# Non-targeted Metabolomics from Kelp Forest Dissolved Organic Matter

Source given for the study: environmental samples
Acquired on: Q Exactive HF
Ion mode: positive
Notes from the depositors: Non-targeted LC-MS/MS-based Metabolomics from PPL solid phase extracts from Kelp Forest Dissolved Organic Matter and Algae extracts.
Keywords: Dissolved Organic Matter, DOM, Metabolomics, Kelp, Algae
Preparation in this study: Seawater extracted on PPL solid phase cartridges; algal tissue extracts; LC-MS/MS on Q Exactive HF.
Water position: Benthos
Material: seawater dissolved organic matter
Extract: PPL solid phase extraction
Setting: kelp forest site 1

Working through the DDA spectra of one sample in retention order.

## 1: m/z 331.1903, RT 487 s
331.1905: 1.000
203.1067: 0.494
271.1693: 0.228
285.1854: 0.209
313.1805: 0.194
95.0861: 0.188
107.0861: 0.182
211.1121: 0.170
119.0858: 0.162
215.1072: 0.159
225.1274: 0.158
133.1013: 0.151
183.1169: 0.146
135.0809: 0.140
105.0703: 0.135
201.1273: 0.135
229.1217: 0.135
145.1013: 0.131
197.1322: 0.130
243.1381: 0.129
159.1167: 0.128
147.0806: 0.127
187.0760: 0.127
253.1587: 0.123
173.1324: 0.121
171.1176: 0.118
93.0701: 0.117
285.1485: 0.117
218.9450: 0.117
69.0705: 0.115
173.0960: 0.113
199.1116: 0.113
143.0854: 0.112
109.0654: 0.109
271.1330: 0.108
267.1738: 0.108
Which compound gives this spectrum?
The ion is C20H27O4+.
Peaks:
  69.0705 C5H9+
  93.0701 C7H9+
  95.0861 C7H11+
  105.0703 C8H9+
  107.0861 C8H11+
  109.0654 C7H9O+
  119.0858 C9H11+
  133.1013 C10H13+
  135.0809 C9H11O+
  143.0854 C11H11+
  145.1013 C11H13+
  147.0806 C10H11O+
  159.1167 C12H15+
  171.1176 C13H15+
  173.0960 C12H13O+
  173.1324 C13H17+
  183.1169 C14H15+
  187.0760 C12H11O2+
  197.1322 C15H17+
  199.1116 C14H15O+
  201.1273 C14H17O+
  203.1067 C13H15O2+
  211.1121 C15H15O+
  215.1072 C14H15O2+
  225.1274 C16H17O+
  243.1381 C16H19O2+
  253.1587 C18H21O+
  271.1330 C17H19O3+
  271.1693 C18H23O2+
  285.1485 C18H21O3+
  285.1854 C19H25O2+
  313.1805 C20H25O3+
  331.1905 C20H27O4+ precursor

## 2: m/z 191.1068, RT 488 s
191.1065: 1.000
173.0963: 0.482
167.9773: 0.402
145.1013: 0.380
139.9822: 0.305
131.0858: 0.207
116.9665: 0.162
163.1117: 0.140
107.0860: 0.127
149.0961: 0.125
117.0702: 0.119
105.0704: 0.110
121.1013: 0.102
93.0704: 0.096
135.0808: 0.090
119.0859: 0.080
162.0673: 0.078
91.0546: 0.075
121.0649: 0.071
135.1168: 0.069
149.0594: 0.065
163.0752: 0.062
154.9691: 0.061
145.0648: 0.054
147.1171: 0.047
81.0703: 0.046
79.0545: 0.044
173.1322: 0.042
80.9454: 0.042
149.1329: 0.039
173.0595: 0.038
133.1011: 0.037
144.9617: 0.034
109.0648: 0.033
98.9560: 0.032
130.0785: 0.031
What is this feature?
The ion is C12H15O2+.
Peaks:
  79.0545 C6H7+
  81.0703 C6H9+
  91.0546 C7H7+
  93.0704 C7H9+
  105.0704 C8H9+
  107.0860 C8H11+
  109.0648 C7H9O+
  117.0702 C9H9+
  119.0859 C9H11+
  121.0649 C8H9O+
  121.1013 C9H13+
  131.0858 C10H11+
  133.1011 C10H13+
  135.0808 C9H11O+
  135.1168 C10H15+
  145.0648 C10H9O+
  145.1013 C11H13+
  147.1171 C11H15+
  149.0594 C9H9O2+
  149.0961 C10H13O+
  162.0673 C10H10O2+•
  163.0752 C10H11O2+
  163.1117 C11H15O+
  173.0963 C12H13O+
  191.1065 C12H15O2+ precursor

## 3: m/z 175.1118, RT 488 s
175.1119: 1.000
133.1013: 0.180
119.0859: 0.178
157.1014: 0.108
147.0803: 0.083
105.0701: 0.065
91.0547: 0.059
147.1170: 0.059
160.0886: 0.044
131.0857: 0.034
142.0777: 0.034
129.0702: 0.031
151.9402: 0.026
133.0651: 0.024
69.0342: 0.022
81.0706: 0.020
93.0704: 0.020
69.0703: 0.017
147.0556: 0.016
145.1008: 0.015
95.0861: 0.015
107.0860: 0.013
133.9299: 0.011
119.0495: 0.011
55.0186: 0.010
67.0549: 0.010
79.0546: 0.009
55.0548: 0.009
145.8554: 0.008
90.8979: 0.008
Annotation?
The ion is C12H15O+.
Peaks:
  55.0186 C3H3O+
  55.0548 C4H7+
  67.0549 C5H7+
  69.0342 C4H5O+
  69.0703 C5H9+
  79.0546 C6H7+
  81.0706 C6H9+
  91.0547 C7H7+
  93.0704 C7H9+
  95.0861 C7H11+
  105.0701 C8H9+
  107.0860 C8H11+
  119.0495 C8H7O+
  119.0859 C9H11+
  129.0702 C10H9+
  131.0857 C10H11+
  133.0651 C9H9O+
  133.1013 C10H13+
  142.0777 C11H10+•
  145.1008 C11H13+
  147.0803 C10H11O+
  147.1170 C11H15+
  157.1014 C12H13+
  160.0886 C11H12O+•
  175.1119 C12H15O+ precursor

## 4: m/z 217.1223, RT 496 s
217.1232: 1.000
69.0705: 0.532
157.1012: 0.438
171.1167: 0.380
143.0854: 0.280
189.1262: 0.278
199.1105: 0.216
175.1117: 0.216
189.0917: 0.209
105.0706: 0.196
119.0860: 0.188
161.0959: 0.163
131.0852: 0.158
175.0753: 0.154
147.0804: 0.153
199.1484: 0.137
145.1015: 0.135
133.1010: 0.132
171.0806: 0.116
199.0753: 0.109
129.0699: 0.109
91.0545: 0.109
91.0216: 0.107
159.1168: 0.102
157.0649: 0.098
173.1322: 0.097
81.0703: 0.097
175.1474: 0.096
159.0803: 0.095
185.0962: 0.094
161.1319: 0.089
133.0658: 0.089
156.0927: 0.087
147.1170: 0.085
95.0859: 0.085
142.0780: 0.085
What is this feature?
The ion is C14H17O2+.
Peaks:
  69.0705 C5H9+
  81.0703 C6H9+
  91.0545 C7H7+
  95.0859 C7H11+
  105.0706 C8H9+
  119.0860 C9H11+
  129.0699 C10H9+
  131.0852 C10H11+
  133.0658 C9H9O+
  133.1010 C10H13+
  142.0780 C11H10+•
  143.0854 C11H11+
  145.1015 C11H13+
  147.0804 C10H11O+
  147.1170 C11H15+
  157.0649 C11H9O+
  157.1012 C12H13+
  159.0803 C11H11O+
  159.1168 C12H15+
  161.0959 C11H13O+
  161.1319 C12H17+
  171.0806 C12H11O+
  171.1167 C13H15+
  173.1322 C13H17+
  175.0753 C11H11O2+
  175.1117 C12H15O+
  185.0962 C13H13O+
  189.0917 C12H13O2+
  217.1232 C14H17O2+ precursor

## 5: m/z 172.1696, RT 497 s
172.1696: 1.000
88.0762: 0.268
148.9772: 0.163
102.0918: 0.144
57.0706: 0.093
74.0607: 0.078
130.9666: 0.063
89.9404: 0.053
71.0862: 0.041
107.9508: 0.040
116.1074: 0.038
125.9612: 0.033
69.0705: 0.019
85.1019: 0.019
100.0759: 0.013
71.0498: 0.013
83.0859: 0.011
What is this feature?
C10H22NO+; most likely C10H21NO as [M+H]+. No structure assigned.
Chance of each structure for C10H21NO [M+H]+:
  Decanamide, CCCCCCCCCC(N)=O 42%
  not listed 58%
Peaks:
  57.0706 C4H9+
  69.0705 C5H9+
  71.0498 C4H7O+
  71.0862 C5H11+
  74.0607 C3H8NO+
  83.0859 C6H11+
  85.1019 C6H13+
  88.0762 C4H10NO+
  100.0759 C5H10NO+
  102.0918 C5H12NO+
  116.1074 C6H14NO+
  172.1696 C10H22NO+ precursor

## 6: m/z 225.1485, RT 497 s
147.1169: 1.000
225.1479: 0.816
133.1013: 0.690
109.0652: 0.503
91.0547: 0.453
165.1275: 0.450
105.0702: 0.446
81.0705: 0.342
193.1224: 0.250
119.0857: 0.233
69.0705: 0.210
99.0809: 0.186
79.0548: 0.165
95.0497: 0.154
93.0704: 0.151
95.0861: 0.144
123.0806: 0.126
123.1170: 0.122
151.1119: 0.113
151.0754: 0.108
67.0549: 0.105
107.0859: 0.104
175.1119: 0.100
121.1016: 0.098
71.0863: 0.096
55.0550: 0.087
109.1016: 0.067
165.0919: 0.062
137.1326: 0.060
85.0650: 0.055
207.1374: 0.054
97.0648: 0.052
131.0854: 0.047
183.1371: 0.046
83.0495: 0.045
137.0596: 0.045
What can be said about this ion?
C13H21O3+; most likely C13H20O3 as [M+H]+. No structure assigned.
Chance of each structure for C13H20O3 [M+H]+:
  Methyl jasmonate, CCC=CCC1C(=O)CCC1CC(=O)OC 21%
  not listed 79%
Peaks:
  55.0550 C4H7+
  67.0549 C5H7+
  69.0705 C5H9+
  71.0863 C5H11+
  79.0548 C6H7+
  81.0705 C6H9+
  83.0495 C5H7O+
  85.0650 C5H9O+
  91.0547 C7H7+
  93.0704 C7H9+
  95.0497 C6H7O+
  95.0861 C7H11+
  97.0648 C6H9O+
  99.0809 C6H11O+
  105.0702 C8H9+
  107.0859 C8H11+
  109.0652 C7H9O+
  109.1016 C8H13+
  119.0857 C9H11+
  121.1016 C9H13+
  123.0806 C8H11O+
  123.1170 C9H15+
  131.0854 C10H11+
  133.1013 C10H13+
  137.0596 C8H9O2+
  137.1326 C10H17+
  147.1169 C11H15+
  151.0754 C9H11O2+
  151.1119 C10H15O+
  165.0919 C10H13O2+
  165.1275 C11H17O+
  175.1119 C12H15O+
  193.1224 C12H17O2+
  225.1479 C13H21O3+ precursor

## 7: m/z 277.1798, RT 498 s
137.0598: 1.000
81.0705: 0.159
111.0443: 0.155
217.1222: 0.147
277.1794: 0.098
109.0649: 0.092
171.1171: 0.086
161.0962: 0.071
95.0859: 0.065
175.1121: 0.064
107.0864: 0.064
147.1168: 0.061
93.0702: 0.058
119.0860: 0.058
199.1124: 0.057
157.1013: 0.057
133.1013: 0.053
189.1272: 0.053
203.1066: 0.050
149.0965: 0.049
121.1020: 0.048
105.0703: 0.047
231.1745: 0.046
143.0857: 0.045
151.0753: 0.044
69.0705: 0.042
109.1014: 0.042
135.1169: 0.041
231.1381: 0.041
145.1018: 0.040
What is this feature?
The ion is C17H25O3+.
Peaks:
  69.0705 C5H9+
  81.0705 C6H9+
  93.0702 C7H9+
  95.0859 C7H11+
  105.0703 C8H9+
  107.0864 C8H11+
  109.0649 C7H9O+
  109.1014 C8H13+
  111.0443 C6H7O2+
  119.0860 C9H11+
  121.1020 C9H13+
  133.1013 C10H13+
  135.1169 C10H15+
  137.0598 C8H9O2+
  143.0857 C11H11+
  145.1018 C11H13+
  147.1168 C11H15+
  149.0965 C10H13O+
  151.0753 C9H11O2+
  157.1013 C12H13+
  161.0962 C11H13O+
  171.1171 C13H15+
  175.1121 C12H15O+
  189.1272 C13H17O+
  199.1124 C14H15O+
  203.1066 C13H15O2+
  217.1222 C14H17O2+
  231.1381 C15H19O2+
  231.1745 C16H23O+
  277.1794 C17H25O3+ precursor

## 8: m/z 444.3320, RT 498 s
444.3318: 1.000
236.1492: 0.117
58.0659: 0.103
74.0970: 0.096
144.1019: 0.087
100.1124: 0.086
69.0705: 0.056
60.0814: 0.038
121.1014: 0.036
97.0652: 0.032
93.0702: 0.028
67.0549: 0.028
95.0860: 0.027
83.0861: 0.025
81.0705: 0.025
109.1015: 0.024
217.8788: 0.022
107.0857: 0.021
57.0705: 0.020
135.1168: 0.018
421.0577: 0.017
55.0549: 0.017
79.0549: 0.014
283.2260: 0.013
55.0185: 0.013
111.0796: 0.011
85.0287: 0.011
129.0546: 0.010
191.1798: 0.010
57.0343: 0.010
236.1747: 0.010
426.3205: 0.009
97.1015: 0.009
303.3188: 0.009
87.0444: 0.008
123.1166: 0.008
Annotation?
Lipid: LDGTS 14:1 (C24H45NO6, [M+H]+).
Peaks:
  55.0185 C3H3O+
  55.0549 C4H7+
  57.0343 C3H5O+
  57.0705 C4H9+
  58.0659 C3H8N+
  67.0549 C5H7+
  69.0705 C5H9+
  74.0970 C4H12N+
  79.0549 C6H7+
  81.0705 C6H9+
  83.0861 C6H11+
  85.0287 C4H5O2+
  87.0444 C4H7O2+
  93.0702 C7H9+
  95.0860 C7H11+
  97.0652 C6H9O+
  97.1015 C7H13+
  100.1124 C6H14N+
  107.0857 C8H11+
  109.1015 C8H13+
  121.1014 C9H13+
  123.1166 C9H15+
  129.0546 C6H9O3+
  135.1168 C10H15+
  144.1019 C7H14NO2+
  191.1798 C14H23+
  236.1492 C10H22NO5+
  444.3318 C24H46NO6+ precursor

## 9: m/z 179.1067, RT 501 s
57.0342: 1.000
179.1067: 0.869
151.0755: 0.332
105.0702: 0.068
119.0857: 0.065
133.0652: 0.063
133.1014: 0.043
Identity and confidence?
C11H15O2+; most likely C11H14O2 as [M+H]+. No structure assigned.
Peaks:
  57.0342 C3H5O+
  105.0702 C8H9+
  119.0857 C9H11+
  133.0652 C9H9O+
  133.1014 C10H13+
  151.0755 C9H11O2+
  179.1067 C11H15O2+ precursor

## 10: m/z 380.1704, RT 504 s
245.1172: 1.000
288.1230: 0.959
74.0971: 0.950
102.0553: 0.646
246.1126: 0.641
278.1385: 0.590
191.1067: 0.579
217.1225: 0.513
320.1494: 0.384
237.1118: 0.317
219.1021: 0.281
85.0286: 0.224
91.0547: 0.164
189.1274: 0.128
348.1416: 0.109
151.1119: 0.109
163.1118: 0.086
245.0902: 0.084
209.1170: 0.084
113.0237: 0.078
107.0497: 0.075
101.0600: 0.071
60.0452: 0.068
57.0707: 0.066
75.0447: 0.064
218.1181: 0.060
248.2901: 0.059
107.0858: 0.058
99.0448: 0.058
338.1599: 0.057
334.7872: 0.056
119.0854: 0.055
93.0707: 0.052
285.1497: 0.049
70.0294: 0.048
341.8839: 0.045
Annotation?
The ion is C19H26NO7+.
Peaks:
  57.0707 C4H9+
  60.0452 C2H6NO+
  70.0294 C3H4NO+
  74.0971 C4H12N+
  75.0447 C3H7O2+
  85.0286 C4H5O2+
  91.0547 C7H7+
  93.0707 C7H9+
  99.0448 C5H7O2+
  101.0600 C5H9O2+
  102.0553 C4H8NO2+
  107.0497 C7H7O+
  107.0858 C8H11+
  113.0237 C5H5O3+
  119.0854 C9H11+
  151.1119 C10H15O+
  163.1118 C11H15O+
  189.1274 C13H17O+
  191.1067 C12H15O2+
  209.1170 C12H17O3+
  217.1225 C14H17O2+
  218.1181 C13H16NO2+
  219.1021 C13H15O3+
  237.1118 C13H17O4+
  245.1172 C15H17O3+
  246.1126 C14H16NO3+
  278.1385 C15H20NO4+
  285.1497 C18H21O3+
  288.1230 C16H18NO4+
  320.1494 C17H22NO5+
  338.1599 C17H24NO6+

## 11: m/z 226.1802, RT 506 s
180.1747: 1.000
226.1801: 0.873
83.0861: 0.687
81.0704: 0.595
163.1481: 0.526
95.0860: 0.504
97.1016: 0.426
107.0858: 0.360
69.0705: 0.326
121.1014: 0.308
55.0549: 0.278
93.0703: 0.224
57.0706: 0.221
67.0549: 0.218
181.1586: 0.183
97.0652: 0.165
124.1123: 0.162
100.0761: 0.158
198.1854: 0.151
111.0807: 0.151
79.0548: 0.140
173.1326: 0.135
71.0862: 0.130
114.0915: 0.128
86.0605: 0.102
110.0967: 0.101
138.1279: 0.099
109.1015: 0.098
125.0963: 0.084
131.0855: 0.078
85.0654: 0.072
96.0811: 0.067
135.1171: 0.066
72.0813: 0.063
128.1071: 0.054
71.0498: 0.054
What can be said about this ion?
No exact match. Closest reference: FA 13:1;O2 ([M+H-H2O]+ 227.1642), shifted by -0.9840 (+HN -O). That gives C13H24NO2+. Suggests O replaced by NH (such as acid to amide). The formula is firmer than the structure.
Peaks:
  55.0549 C4H7+
  57.0706 C4H9+
  67.0549 C5H7+
  69.0705 C5H9+
  71.0498 C4H7O+
  71.0862 C5H11+
  72.0813 C4H10N+
  79.0548 C6H7+
  81.0704 C6H9+
  83.0861 C6H11+
  85.0654 C5H9O+
  93.0703 C7H9+
  95.0860 C7H11+
  96.0811 C6H10N+
  97.0652 C6H9O+
  97.1016 C7H13+
  100.0761 C5H10NO+
  107.0858 C8H11+
  109.1015 C8H13+
  110.0967 C7H12N+
  111.0807 C7H11O+
  114.0915 C6H12NO+
  121.1014 C9H13+
  124.1123 C8H14N+
  125.0963 C8H13O+
  128.1071 C7H14NO+
  135.1171 C10H15+
  138.1279 C9H16N+
  163.1481 C12H19+
  180.1747 C12H22N+
  181.1586 C12H21O+
  226.1801 C13H24NO2+ precursor

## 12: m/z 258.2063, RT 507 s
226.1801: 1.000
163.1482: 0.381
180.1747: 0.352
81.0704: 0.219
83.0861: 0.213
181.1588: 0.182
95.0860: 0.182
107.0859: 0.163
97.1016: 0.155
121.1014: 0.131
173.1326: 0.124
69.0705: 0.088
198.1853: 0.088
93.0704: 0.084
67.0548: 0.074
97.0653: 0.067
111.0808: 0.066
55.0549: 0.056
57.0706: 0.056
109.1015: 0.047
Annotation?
C14H28NO3+; most likely C14H27NO3 as [M+H]+. No structure assigned. Likely class: Fatty Acyls.
Chance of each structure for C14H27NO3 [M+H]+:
  COC(=O)CCCCCCCCCCCC(N)=O (in silico) 9%
  14-amino-14-oxotetradecanoic acid, NC(=O)CCCCCCCCCCCCC(=O)O (in silico) 3%
  not listed 88%
Peaks:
  55.0549 C4H7+
  57.0706 C4H9+
  67.0548 C5H7+
  69.0705 C5H9+
  81.0704 C6H9+
  83.0861 C6H11+
  93.0704 C7H9+
  95.0860 C7H11+
  97.0653 C6H9O+
  97.1016 C7H13+
  107.0859 C8H11+
  109.1015 C8H13+
  111.0808 C7H11O+
  121.1014 C9H13+
  163.1482 C12H19+
  173.1326 C13H17+
  180.1747 C12H22N+
  181.1588 C12H21O+
  198.1853 C12H24NO+
  226.1801 C13H24NO2+

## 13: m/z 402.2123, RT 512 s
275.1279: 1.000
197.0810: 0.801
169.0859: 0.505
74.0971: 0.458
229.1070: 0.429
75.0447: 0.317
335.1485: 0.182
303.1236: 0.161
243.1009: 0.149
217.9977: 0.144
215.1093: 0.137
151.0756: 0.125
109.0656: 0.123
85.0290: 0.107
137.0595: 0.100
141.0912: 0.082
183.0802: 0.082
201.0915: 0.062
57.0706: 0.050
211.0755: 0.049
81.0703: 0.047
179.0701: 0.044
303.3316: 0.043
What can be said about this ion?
The ion is C19H32NO8+.
Peaks:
  57.0706 C4H9+
  75.0447 C3H7O2+
  81.0703 C6H9+
  85.0290 C4H5O2+
  109.0656 C7H9O+
  137.0595 C8H9O2+
  141.0912 C8H13O2+
  151.0756 C9H11O2+
  169.0859 C9H13O3+
  179.0701 C10H11O3+
  183.0802 C13H11O+
  197.0810 C10H13O4+
  201.0915 C13H13O2+
  211.0755 C14H11O2+
  229.1070 C11H17O5+
  275.1279 C16H19O4+
  303.1236 C17H19O5+

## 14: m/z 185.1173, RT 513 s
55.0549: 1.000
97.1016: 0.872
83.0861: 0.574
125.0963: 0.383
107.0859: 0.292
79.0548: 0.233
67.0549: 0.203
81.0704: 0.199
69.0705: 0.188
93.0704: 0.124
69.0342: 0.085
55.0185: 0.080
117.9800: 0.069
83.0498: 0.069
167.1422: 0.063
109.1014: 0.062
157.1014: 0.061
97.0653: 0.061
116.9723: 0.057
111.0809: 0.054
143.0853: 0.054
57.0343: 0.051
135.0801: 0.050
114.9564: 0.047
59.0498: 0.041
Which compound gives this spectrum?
The ion is C10H17O3+.
Chance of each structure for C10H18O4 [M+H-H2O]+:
  COC(=O)CCCCCCCC(=O)O 22%
  Sebacic acid, O=C(O)CCCCCCCCC(=O)O 4%
  not listed 74%
Peaks:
  55.0185 C3H3O+
  55.0549 C4H7+
  57.0343 C3H5O+
  59.0498 C3H7O+
  67.0549 C5H7+
  69.0342 C4H5O+
  69.0705 C5H9+
  79.0548 C6H7+
  81.0704 C6H9+
  83.0498 C5H7O+
  83.0861 C6H11+
  93.0704 C7H9+
  97.0653 C6H9O+
  97.1016 C7H13+
  107.0859 C8H11+
  109.1014 C8H13+
  111.0809 C7H11O+
  125.0963 C8H13O+
  135.0801 C9H11O+

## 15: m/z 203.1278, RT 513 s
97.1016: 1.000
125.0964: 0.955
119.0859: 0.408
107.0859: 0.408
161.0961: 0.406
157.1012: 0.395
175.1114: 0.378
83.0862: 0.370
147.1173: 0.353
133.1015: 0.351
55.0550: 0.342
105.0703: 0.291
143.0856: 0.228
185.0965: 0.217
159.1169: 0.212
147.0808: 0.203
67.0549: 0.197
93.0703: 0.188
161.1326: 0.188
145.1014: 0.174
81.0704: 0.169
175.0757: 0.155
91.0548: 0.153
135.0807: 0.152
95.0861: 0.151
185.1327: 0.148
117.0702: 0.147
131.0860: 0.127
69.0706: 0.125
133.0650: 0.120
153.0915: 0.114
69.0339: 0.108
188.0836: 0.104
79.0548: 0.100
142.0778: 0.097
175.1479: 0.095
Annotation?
C10H19O4+; most likely C10H18O4 as [M+H]+. No structure assigned.
Chance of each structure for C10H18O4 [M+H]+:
  COC(=O)CCCCCCCC(=O)O 9%
  Sebacic acid, O=C(O)CCCCCCCCC(=O)O 9%
  not listed 82%
Peaks:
  55.0550 C4H7+
  67.0549 C5H7+
  69.0339 C4H5O+
  69.0706 C5H9+
  79.0548 C6H7+
  81.0704 C6H9+
  83.0862 C6H11+
  91.0548 C7H7+
  93.0703 C7H9+
  95.0861 C7H11+
  97.1016 C7H13+
  105.0703 C8H9+
  107.0859 C8H11+
  117.0702 C9H9+
  119.0859 C9H11+
  125.0964 C8H13O+
  131.0860 C10H11+
  133.0650 C9H9O+
  135.0807 C9H11O+
  153.0915 C9H13O2+

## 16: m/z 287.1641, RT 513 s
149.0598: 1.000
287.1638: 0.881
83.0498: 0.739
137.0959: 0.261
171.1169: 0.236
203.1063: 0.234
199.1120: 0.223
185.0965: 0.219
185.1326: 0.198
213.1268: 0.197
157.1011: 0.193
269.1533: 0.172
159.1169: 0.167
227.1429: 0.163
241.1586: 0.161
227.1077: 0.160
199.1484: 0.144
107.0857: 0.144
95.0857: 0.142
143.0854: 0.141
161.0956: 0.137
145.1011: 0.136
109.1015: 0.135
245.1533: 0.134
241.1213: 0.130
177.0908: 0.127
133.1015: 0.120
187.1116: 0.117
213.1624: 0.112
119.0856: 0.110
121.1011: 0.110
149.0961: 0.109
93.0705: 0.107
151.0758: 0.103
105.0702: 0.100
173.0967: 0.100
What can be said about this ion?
The ion is C18H23O3+.
Peaks:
  83.0498 C5H7O+
  93.0705 C7H9+
  95.0857 C7H11+
  105.0702 C8H9+
  107.0857 C8H11+
  109.1015 C8H13+
  119.0856 C9H11+
  121.1011 C9H13+
  133.1015 C10H13+
  137.0959 C9H13O+
  143.0854 C11H11+
  145.1011 C11H13+
  149.0598 C9H9O2+
  149.0961 C10H13O+
  151.0758 C9H11O2+
  157.1011 C12H13+
  159.1169 C12H15+
  161.0956 C11H13O+
  171.1169 C13H15+
  173.0967 C12H13O+
  177.0908 C11H13O2+
  185.0965 C13H13O+
  185.1326 C14H17+
  187.1116 C13H15O+
  199.1120 C14H15O+
  199.1484 C15H19+
  203.1063 C13H15O2+
  227.1077 C15H15O2+
  227.1429 C16H19O+
  241.1586 C17H21O+
  245.1533 C16H21O2+
  269.1533 C18H21O2+
  287.1638 C18H23O3+ precursor

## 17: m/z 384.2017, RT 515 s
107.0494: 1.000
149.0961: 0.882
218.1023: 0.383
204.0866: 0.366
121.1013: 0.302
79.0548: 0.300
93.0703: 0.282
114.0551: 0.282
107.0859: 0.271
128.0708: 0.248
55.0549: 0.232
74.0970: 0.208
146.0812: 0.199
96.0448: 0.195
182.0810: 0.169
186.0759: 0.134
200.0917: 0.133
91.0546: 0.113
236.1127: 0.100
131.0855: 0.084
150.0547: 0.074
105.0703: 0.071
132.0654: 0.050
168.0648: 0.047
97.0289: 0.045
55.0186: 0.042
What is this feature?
The ion is C19H30NO7+.
Peaks:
  55.0186 C3H3O+
  55.0549 C4H7+
  74.0970 C4H12N+
  79.0548 C6H7+
  91.0546 C7H7+
  93.0703 C7H9+
  96.0448 C5H6NO+
  97.0289 C5H5O2+
  105.0703 C8H9+
  107.0494 C7H7O+
  107.0859 C8H11+
  114.0551 C5H8NO2+
  121.1013 C9H13+
  128.0708 C6H10NO2+
  131.0855 C10H11+
  132.0654 C5H10NO3+
  146.0812 C6H12NO3+
  149.0961 C10H13O+
  150.0547 C8H8NO2+
  182.0810 C9H12NO3+
  186.0759 C8H12NO4+
  200.0917 C9H14NO4+
  204.0866 C8H14NO5+
  218.1023 C9H16NO5+
  236.1127 C9H18NO6+

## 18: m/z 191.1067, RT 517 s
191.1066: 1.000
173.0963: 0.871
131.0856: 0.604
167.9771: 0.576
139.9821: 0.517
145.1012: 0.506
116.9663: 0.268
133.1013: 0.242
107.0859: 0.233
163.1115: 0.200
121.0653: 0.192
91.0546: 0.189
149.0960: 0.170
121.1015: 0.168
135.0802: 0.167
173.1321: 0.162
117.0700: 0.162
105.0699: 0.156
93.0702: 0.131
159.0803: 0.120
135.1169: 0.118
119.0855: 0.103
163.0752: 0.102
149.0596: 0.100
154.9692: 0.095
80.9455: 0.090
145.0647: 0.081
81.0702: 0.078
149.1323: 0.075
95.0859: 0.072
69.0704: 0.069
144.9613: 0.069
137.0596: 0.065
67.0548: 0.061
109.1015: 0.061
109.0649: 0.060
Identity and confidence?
The ion is C12H15O2+.
Peaks:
  67.0548 C5H7+
  69.0704 C5H9+
  81.0702 C6H9+
  91.0546 C7H7+
  93.0702 C7H9+
  95.0859 C7H11+
  105.0699 C8H9+
  107.0859 C8H11+
  109.0649 C7H9O+
  109.1015 C8H13+
  117.0700 C9H9+
  119.0855 C9H11+
  121.0653 C8H9O+
  121.1015 C9H13+
  131.0856 C10H11+
  133.1013 C10H13+
  135.0802 C9H11O+
  135.1169 C10H15+
  137.0596 C8H9O2+
  145.0647 C10H9O+
  145.1012 C11H13+
  149.0596 C9H9O2+
  149.0960 C10H13O+
  159.0803 C11H11O+
  163.0752 C10H11O2+
  163.1115 C11H15O+
  173.0963 C12H13O+
  191.1066 C12H15O2+ precursor
